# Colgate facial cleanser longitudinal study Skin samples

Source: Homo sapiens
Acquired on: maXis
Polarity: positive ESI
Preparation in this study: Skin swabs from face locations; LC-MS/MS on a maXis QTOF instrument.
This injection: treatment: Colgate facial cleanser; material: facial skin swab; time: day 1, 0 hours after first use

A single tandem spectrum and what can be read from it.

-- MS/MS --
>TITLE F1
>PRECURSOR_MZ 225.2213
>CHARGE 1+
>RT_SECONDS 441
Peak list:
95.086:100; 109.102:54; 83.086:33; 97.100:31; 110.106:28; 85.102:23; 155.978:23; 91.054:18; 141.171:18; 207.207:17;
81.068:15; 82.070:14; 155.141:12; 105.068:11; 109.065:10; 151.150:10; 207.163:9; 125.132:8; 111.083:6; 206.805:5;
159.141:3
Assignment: Ion formula C15H29O+; adduct and structure open. Confidence 1.00.
Annotated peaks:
- 83.086 C6H11+
- 85.102 C6H13+
- 95.086 C7H11+
- 97.100 C7H13+
- 109.102 C8H13+
- 125.132 C9H17+
Candidates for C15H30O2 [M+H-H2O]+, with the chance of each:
- Pentadecanoic acid, CCCCCCCCCCCCCCC(=O)O 27%
- 2-hydroxypentadecan-4-one, CCCCCCCCCCCC(=O)CC(C)O 8%
- 1-hydroxypentadecan-4-one, CCCCCCCCCCCC(=O)CCCO 4%
- other 61%
